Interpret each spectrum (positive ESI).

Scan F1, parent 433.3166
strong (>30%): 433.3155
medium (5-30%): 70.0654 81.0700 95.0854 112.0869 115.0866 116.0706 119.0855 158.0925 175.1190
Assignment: C24H41N4O3+; most likely C24H40N4O3 as [M+H]+. No structure assigned. Likely class: Carboxylic acids and derivatives. Estimated probability 0.92. Eluted at 222 s.
Peaks: 70.0654 C4H8N+ | 81.0700 C6H9+ | 95.0854 C7H11+ | 112.0869 C5H10N3+ | 115.0866 C5H11N2O+ | 116.0706 C5H10NO2+ | 119.0855 C9H11+ | 158.0925 C6H12N3O2+ | 175.1190 C6H15N4O2+ | 433.3155 C24H41N4O3+ (precursor)

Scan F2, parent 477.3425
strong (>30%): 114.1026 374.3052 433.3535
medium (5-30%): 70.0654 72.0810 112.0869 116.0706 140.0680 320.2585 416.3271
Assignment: The ion is C26H45N4O4+. Estimated probability 0.99. Eluted at 223 s.
Peaks: 70.0654 C4H8N+ | 72.0810 C4H10N+ | 112.0869 C5H10N3+ | 114.1026 C5H12N3+ | 116.0706 C5H10NO2+ | 320.2585 C20H34NO2+ (loss of C6H11N3O2) | 374.3052 C24H40NO2+ (loss of C2H5N3O2) | 416.3271 C25H42N3O2+ (loss of CH3NO2) | 433.3535 C25H45N4O2+ (loss of CO2)

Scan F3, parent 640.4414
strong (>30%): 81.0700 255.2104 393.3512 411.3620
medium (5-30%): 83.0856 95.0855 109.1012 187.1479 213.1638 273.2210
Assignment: C35H62NO9+; most likely C35H58O9 as [M+NH4]+. No structure assigned. Likely class: Steroids and steroid derivatives. Estimated probability 0.99. Eluted at 229 s.
Peaks: 81.0700 C6H9+ | 83.0856 C6H11+ | 95.0855 C7H11+ | 109.1012 C8H13+ | 187.1479 C14H19+ | 213.1638 C16H21+ | 255.2104 C19H27+ | 273.2210 C19H29O+ | 411.3620 C29H47O+

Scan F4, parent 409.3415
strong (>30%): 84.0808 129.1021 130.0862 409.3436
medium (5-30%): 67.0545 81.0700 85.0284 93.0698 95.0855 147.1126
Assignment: C24H45N2O3+; most likely C24H44N2O3 as [M+H]+. No structure assigned. Likely class: Carboxylic acids and derivatives. Estimated probability 0.94. Eluted at 238 s.
Peaks: 67.0545 C5H7+ | 81.0700 C6H9+ | 84.0808 C5H10N+ | 85.0284 C4H5O2+ | 93.0698 C7H9+ | 95.0855 C7H11+ | 129.1021 C6H13N2O+ | 130.0862 C6H12NO2+ | 147.1126 C6H15N2O2+ | 409.3436 C24H45N2O3+ (precursor)

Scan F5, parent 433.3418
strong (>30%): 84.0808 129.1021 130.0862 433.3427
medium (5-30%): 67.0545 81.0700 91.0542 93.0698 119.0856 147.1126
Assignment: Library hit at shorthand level: FA 20:4 amide of lysine | C26H44N2O3 | [M+H]+. Belongs to N-acyl amide. Eluted at 241 s.
Peaks: 67.0545 C5H7+ | 81.0700 C6H9+ | 84.0808 C5H10N+ | 91.0542 C7H7+ | 93.0698 C7H9+ | 119.0856 C9H11+ | 129.1021 C6H13N2O+ | 130.0862 C6H12NO2+ | 147.1126 C6H15N2O2+ | 433.3427 C26H45N2O3+ (precursor)

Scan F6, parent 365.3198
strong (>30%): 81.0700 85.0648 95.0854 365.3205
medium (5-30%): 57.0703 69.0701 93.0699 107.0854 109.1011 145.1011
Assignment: The ion is C27H41+. Likely class: Steroids and steroid derivatives. Estimated probability 0.99. Eluted at 219 s.
Peaks: 57.0703 C4H9+ | 69.0701 C5H9+ | 81.0700 C6H9+ | 93.0699 C7H9+ | 95.0854 C7H11+ | 107.0854 C8H11+ | 109.1011 C8H13+ | 145.1011 C11H13+ | 365.3205 C27H41+ (precursor)

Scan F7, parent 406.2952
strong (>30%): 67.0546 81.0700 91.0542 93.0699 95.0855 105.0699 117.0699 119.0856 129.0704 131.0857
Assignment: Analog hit: 7-hydroxy-1,4a-dimethyl-9-oxo-7-propan-2-yl-2,3,4,4b,5,6,10,10a-octahydrophenanthrene-1-carboxylic acid | CC(C)C1(O)C=C2C(=O)CC3C(C)(C(=O)O)CCCC3(C)C2CC1 | [M+NH4]+ | delta +54.0470 | +C4H6. That gives C24H36O4 ([M+NH4]+). The formula is firmer than the structure. Eluted at 243 s.
Peaks: 67.0546 C5H7+ | 81.0700 C6H9+ | 91.0542 C7H7+ | 93.0699 C7H9+ | 95.0855 C7H11+ | 105.0699 C8H9+ | 117.0699 C9H9+ | 119.0856 C9H11+ | 129.0704 C10H9+ | 131.0857 C10H11+

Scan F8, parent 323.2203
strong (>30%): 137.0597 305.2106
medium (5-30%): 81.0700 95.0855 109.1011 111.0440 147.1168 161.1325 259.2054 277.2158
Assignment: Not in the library, but it fragments like 5-(1,2,4a,5-tetramethyl-7-oxo-3,4,8,8a-tetrahydro-2H-naphthalen-1-yl)-3-methylpentanoic acid (CC1=CC(=O)CC2C1(C)CCC(C)C2(C)CCC(C)CC(=O)O) offset by +1.9793 = +O -CH2. Ion C19H31O4+, neutral C19H30O4. Treat the relationship as a lead only. Eluted at 236 s.
Peaks: 81.0700 C6H9+ | 95.0855 C7H11+ | 109.1011 C8H13+ | 111.0440 C6H7O2+ | 137.0597 C8H9O2+ (loss of C11H22O2) | 147.1168 C11H15+ (loss of C8H16O4) | 161.1325 C12H17+ (loss of C7H14O4) | 259.2054 C18H27O+ (loss of CH2O2 + H2O) | 305.2106 C19H29O3+ (loss of H2O)

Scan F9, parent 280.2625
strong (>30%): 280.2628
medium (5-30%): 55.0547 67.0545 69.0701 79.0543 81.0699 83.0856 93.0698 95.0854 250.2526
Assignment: The ion is C18H34NO+. Estimated probability 0.99. Eluted at 233 s.
Peaks: 55.0547 C4H7+ | 67.0545 C5H7+ | 69.0701 C5H9+ | 79.0543 C6H7+ | 81.0699 C6H9+ (loss of C12H25NO) | 83.0856 C6H11+ (loss of C12H23NO) | 93.0698 C7H9+ (loss of C11H25NO) | 95.0854 C7H11+ (loss of C11H23NO) | 250.2526 C17H32N+ (loss of CH2O) | 280.2628 C18H34NO+ (precursor)

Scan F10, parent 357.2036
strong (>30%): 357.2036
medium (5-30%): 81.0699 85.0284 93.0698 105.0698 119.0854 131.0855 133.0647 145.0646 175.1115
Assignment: The ion is C22H29O4+. Estimated probability 0.93. Eluted at 233 s.
Peaks: 81.0699 C6H9+ | 85.0284 C4H5O2+ | 93.0698 C7H9+ | 105.0698 C8H9+ | 119.0854 C9H11+ | 131.0855 C10H11+ | 133.0647 C9H9O+ | 145.0646 C10H9O+ | 175.1115 C12H15O+ (loss of C10H14O3) | 357.2036 C22H29O4+ (precursor)

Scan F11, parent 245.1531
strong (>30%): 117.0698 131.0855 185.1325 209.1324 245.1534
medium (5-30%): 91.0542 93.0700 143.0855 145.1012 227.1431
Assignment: The ion is C16H21O2+. Estimated probability 1.00. Eluted at 245 s.
Peaks: 91.0542 C7H7+ (loss of C9H14O2) | 93.0700 C7H9+ (loss of C9H12O2) | 117.0698 C9H9+ (loss of C7H12O2) | 131.0855 C10H11+ (loss of C6H10O2) | 143.0855 C11H11+ (loss of C5H10O2) | 145.1012 C11H13+ (loss of C5H8O2) | 185.1325 C14H17+ (loss of C2H4O2) | 209.1324 C16H17+ (loss of 2 H2O) | 227.1431 C16H19O+ (loss of H2O) | 245.1534 C16H21O2+ (precursor)

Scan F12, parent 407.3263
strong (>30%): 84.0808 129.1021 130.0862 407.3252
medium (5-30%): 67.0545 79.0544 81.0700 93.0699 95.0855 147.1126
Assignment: C24H43N2O3+; most likely C24H42N2O3 as [M+H]+. No structure assigned. Estimated probability 0.94. Eluted at 227 s.
Peaks: 67.0545 C5H7+ | 79.0544 C6H7+ | 81.0700 C6H9+ | 84.0808 C5H10N+ | 93.0699 C7H9+ | 95.0855 C7H11+ | 129.1021 C6H13N2O+ | 130.0862 C6H12NO2+ | 147.1126 C6H15N2O2+ | 407.3252 C24H43N2O3+ (precursor)

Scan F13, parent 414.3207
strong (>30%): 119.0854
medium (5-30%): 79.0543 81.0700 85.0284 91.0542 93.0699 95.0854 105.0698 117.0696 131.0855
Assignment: C23H44NO5+; most likely C23H40O5 as [M+NH4]+. No structure assigned. Estimated probability 0.83. Eluted at 234 s.
Structure candidates for C23H40O5 [M+NH4]+, most likely first: Pgf2alpha isopropyl ester, CCCCCC(O)C=CC1C(O)CC(O)C1CC=CCCCC(=O)OC(C)C: 0.09 | Radiclonic acid, CCC(C)CC(C)CC(CO)CC(C)C=C(C)C=C(CC(C)C(=O)O)C(=O)O: 0.05 | none of these: 0.86
Peaks: 79.0543 C6H7+ | 81.0700 C6H9+ | 85.0284 C4H5O2+ | 91.0542 C7H7+ | 93.0699 C7H9+ | 95.0854 C7H11+ | 105.0698 C8H9+ | 117.0696 C9H9+ | 119.0854 C9H11+ | 131.0855 C10H11+

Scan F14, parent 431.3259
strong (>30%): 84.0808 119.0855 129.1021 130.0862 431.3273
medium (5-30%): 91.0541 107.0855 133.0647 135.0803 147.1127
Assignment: C26H42N2O3, [M+H]+: FA 20:5 amide of lysine or an isomer (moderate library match). Double-bond position and branching are not determined. Eluted at 229 s.
Peaks: 84.0808 C5H10N+ | 91.0541 C7H7+ | 107.0855 C8H11+ | 119.0855 C9H11+ | 129.1021 C6H13N2O+ | 130.0862 C6H12NO2+ | 147.1127 C6H15N2O2+ | 431.3273 C26H43N2O3+ (precursor)

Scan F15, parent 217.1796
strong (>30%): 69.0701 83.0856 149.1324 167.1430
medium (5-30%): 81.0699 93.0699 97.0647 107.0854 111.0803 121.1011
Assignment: C12H25O3+; most likely C12H24O3 as [M+H]+. No structure assigned. Estimated probability 0.98. Eluted at 219 s.
Peaks: 69.0701 C5H9+ (loss of C7H16O3) | 81.0699 C6H9+ (loss of C6H16O3) | 83.0856 C6H11+ (loss of C6H14O3) | 93.0699 C7H9+ (loss of C5H16O3) | 97.0647 C6H9O+ (loss of C6H16O2) | 107.0854 C8H11+ (loss of C4H14O3) | 111.0803 C7H11O+ (loss of C5H14O2) | 121.1011 C9H13+ (loss of C3H12O3) | 149.1324 C11H17+ (loss of CH8O3) | 167.1430 C11H19O+ (loss of CH6O2)

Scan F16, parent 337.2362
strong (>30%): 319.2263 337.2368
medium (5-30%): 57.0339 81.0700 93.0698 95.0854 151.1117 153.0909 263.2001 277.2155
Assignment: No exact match. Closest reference: FA 18:2;O3 ([M+H-2H2O]+ 293.2111), shifted by +44.0262 (+C2H4O). That gives C20H33O4+. The scaffold is a hypothesis. Eluted at 248 s.
Peaks: 81.0700 C6H9+ | 93.0698 C7H9+ | 95.0854 C7H11+ | 151.1117 C10H15O+ (loss of C10H18O3) | 153.0909 C9H13O2+ (loss of C11H20O2) | 319.2263 C20H31O3+ (loss of H2O) | 337.2368 C20H33O4+ (precursor)

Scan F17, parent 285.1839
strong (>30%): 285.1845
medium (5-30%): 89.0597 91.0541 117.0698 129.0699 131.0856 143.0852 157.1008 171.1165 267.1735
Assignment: The ion is C19H25O2+. Estimated probability 1.00. Eluted at 245 s.
Peaks: 91.0541 C7H7+ (loss of C12H18O2) | 117.0698 C9H9+ (loss of C10H16O2) | 129.0699 C10H9+ (loss of C9H16O2) | 131.0856 C10H11+ (loss of C9H14O2) | 143.0852 C11H11+ (loss of C8H14O2) | 157.1008 C12H13+ (loss of C7H12O2) | 171.1165 C13H15+ (loss of C6H10O2) | 267.1735 C19H23O+ (loss of H2O) | 285.1845 C19H25O2+ (precursor)

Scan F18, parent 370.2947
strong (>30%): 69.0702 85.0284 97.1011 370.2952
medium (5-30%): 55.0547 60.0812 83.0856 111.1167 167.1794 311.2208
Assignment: Fragments are those of a acylcarnitine. Mass fits CAR 14:1, C21H39NO4, as [M+H]+. Eluted at 228 s.
Peaks: 55.0547 C4H7+ | 60.0812 C3H10N+ | 69.0702 C5H9+ | 83.0856 C6H11+ | 85.0284 C4H5O2+ | 97.1011 C7H13+ | 111.1167 C8H15+ | 167.1794 C12H23+ | 311.2208 C18H31O4+ (loss of C3H9N) | 370.2952 C21H40NO4+ (precursor)

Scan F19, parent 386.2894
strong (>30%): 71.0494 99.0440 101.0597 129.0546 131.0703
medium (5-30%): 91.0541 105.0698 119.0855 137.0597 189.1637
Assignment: C21H40NO5+; most likely C21H36O5 as [M+NH4]+. No structure assigned. Estimated probability 0.95. Eluted at 236 s.
Peaks: 71.0494 C4H7O+ | 91.0541 C7H7+ | 99.0440 C5H7O2+ | 101.0597 C5H9O2+ | 105.0698 C8H9+ | 119.0855 C9H11+ | 129.0546 C6H9O3+ | 131.0703 C6H11O3+ | 137.0597 C8H9O2+ | 189.1637 C14H21+ (loss of C7H19NO5)

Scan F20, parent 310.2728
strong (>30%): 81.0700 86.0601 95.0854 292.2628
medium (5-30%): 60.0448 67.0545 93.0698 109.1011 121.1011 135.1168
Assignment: The ion is C19H36NO2+. Estimated probability 1.00. Eluted at 232 s.
Peaks: 60.0448 C2H6NO+ | 67.0545 C5H7+ | 81.0700 C6H9+ | 86.0601 C4H8NO+ | 93.0698 C7H9+ | 95.0854 C7H11+ | 109.1011 C8H13+ | 121.1011 C9H13+ (loss of C10H23NO2) | 135.1168 C10H15+ (loss of C9H21NO2) | 292.2628 C19H34NO+ (loss of H2O)

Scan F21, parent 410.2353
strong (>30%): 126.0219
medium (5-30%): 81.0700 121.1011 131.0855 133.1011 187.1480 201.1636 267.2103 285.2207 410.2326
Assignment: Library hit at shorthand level: FA 20:5 amide of taurine | C22H35NO4S | [M+H]+. Eluted at 248 s.
Peaks: 81.0700 C6H9+ | 121.1011 C9H13+ | 126.0219 C2H8NO3S+ | 131.0855 C10H11+ | 133.1011 C10H13+ | 187.1480 C14H19+ | 201.1636 C15H21+ | 267.2103 C20H27+ (loss of C2H9NO4S) | 285.2207 C20H29O+ (loss of C2H7NO3S) | 410.2326 C22H36NO4S+ (precursor)

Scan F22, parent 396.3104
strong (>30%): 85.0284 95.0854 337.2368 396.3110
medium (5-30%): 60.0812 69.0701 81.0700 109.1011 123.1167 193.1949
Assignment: Level 3: CAR 16:2 | C23H41NO4 | [M+H]+. The chain is known only by its carbons and double bonds. Eluted at 245 s.
Peaks: 60.0812 C3H10N+ | 69.0701 C5H9+ | 81.0700 C6H9+ | 85.0284 C4H5O2+ | 95.0854 C7H11+ | 109.1011 C8H13+ | 123.1167 C9H15+ | 193.1949 C14H25+ | 337.2368 C20H33O4+ (loss of C3H9N) | 396.3110 C23H42NO4+ (precursor)

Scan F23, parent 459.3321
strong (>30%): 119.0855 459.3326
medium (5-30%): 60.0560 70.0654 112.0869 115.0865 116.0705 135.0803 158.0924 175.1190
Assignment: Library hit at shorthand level: FA 20:5 amide of arginine | C26H42N4O3 | [M+H]+. Eluted at 233 s.
Peaks: 70.0654 C4H8N+ | 112.0869 C5H10N3+ | 115.0865 C5H11N2O+ | 116.0705 C5H10NO2+ | 119.0855 C9H11+ | 158.0924 C6H12N3O2+ | 175.1190 C6H15N4O2+ | 459.3326 C26H43N4O3+ (precursor)

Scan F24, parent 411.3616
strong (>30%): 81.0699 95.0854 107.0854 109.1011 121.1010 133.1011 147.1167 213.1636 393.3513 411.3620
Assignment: The ion is C29H47O+. Estimated probability 1.00. Eluted at 228 s.
Peaks: 81.0699 C6H9+ | 95.0854 C7H11+ | 107.0854 C8H11+ | 109.1011 C8H13+ | 121.1010 C9H13+ | 133.1011 C10H13+ | 147.1167 C11H15+ | 213.1636 C16H21+ (loss of C13H26O) | 393.3513 C29H45+ (loss of H2O) | 411.3620 C29H47O+ (precursor)

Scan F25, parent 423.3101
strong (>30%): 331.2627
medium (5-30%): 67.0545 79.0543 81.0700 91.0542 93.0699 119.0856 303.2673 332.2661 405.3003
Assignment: The ion is C25H43O5+. Estimated probability 0.99. Eluted at 231 s.
Peaks: 67.0545 C5H7+ | 79.0543 C6H7+ | 81.0700 C6H9+ | 91.0542 C7H7+ | 93.0699 C7H9+ | 119.0856 C9H11+ | 303.2673 C21H35O+ (loss of C4H8O4) | 331.2627 C22H35O2+ (loss of C3H8O3) | 405.3003 C25H41O4+ (loss of H2O)

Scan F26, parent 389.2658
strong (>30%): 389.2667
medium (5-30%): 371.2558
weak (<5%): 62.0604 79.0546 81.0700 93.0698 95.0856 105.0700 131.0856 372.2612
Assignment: C22H38NaO4+; most likely C22H38O4 as [M+Na]+. No structure assigned. Estimated probability 0.94. Eluted at 246 s.
Structure candidates for C22H38O4 [M+Na]+, most likely first: C=CC(O)(CC=CC1C(O)CC(=O)C1CCCCCCCO)CCCC: 0.14 | CCCCCC(O)C=CC1C(CCCCCCC(=O)O)=C(CC)CC1O: 0.07 | 7-[2-(3-hydroxydec-1-enyl)-5-oxocyclopentyl]heptanoic acid, CCCCCCCC(O)C=CC1CCC(=O)C1CCCCCCC(=O)O: 0.06 | CCCCC(C)(O)CC=CC1C(O)CC(=O)C1CCCCCCC(C)=O: 0.04 | CCC1CC(C)(C(O)C=CC2C(O)CC(=O)C2CCCCCCCO)C1: 0.03 | none of these: 0.66
Peaks: 79.0546 C6H7+ | 81.0700 C6H9+ | 93.0698 C7H9+ | 95.0856 C7H11+ | 105.0700 C8H9+ | 131.0856 C10H11+ | 371.2558 C22H36NaO3+ (loss of H2O) | 389.2667 C22H38NaO4+ (precursor)

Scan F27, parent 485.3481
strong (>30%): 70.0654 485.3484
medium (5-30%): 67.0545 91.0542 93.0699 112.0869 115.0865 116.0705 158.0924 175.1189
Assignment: [M+H]+ of FA 22:6 amide of arginine, C28H44N4O3; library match, given at the level the spectrum supports. Double-bond position and branching are not determined. Class: N-acyl amide. Eluted at 244 s.
Peaks: 67.0545 C5H7+ | 70.0654 C4H8N+ | 91.0542 C7H7+ | 93.0699 C7H9+ | 112.0869 C5H10N3+ | 115.0865 C5H11N2O+ | 116.0705 C5H10NO2+ | 158.0924 C6H12N3O2+ | 175.1189 C6H15N4O2+ | 485.3484 C28H45N4O3+ (precursor)

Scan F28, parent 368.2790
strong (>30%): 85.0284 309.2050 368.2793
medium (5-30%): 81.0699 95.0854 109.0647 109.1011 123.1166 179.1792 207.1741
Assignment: acylcarnitine; CAR 14:2; C21H37NO4; [M+H]+. Eluted at 220 s.
Peaks: 81.0699 C6H9+ | 85.0284 C4H5O2+ | 95.0854 C7H11+ | 109.0647 C7H9O+ | 109.1011 C8H13+ | 123.1166 C9H15+ | 179.1792 C13H23+ (loss of C8H15NO4) | 207.1741 C14H23O+ (loss of C7H15NO3) | 309.2050 C18H29O4+ (loss of C3H9N) | 368.2793 C21H38NO4+ (precursor)

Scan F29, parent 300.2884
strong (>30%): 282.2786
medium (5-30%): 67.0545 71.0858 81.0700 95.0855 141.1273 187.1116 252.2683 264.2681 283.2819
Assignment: C18H38NO2+; most likely C18H37NO2 as [M+H]+. No structure assigned. Estimated probability 1.00. Eluted at 243 s.
Peaks: 67.0545 C5H7+ | 71.0858 C5H11+ | 81.0700 C6H9+ | 95.0855 C7H11+ | 141.1273 C9H17O+ (loss of C9H21NO) | 252.2683 C17H34N+ (loss of CH4O2) | 264.2681 C18H34N+ (loss of 2 H2O) | 282.2786 C18H36NO+ (loss of H2O)

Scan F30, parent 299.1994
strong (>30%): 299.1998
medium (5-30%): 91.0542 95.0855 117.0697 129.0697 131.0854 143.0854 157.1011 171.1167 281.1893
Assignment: The ion is C18H28NaO2+. This ion alone may not settle the call. Estimated probability 0.92. Eluted at 239 s.
Peaks: 91.0542 C7H7+ | 95.0855 C7H11+ | 117.0697 C9H9+ (loss of C9H19NaO2) | 129.0697 C10H9+ (loss of C8H19NaO2) | 131.0854 C10H11+ (loss of C8H17NaO2) | 143.0854 C11H11+ (loss of C7H17NaO2) | 157.1011 C12H13+ (loss of C6H15NaO2) | 171.1167 C13H15+ (loss of C5H13NaO2) | 299.1998 C18H28NaO2+ (precursor)

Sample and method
Source given for the study: environmental samples
Acquired on: Q Exactive
Preparation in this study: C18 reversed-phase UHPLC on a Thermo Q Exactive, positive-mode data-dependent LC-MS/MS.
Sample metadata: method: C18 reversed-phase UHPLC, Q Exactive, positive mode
Data set: EMP 500 Metabolomics
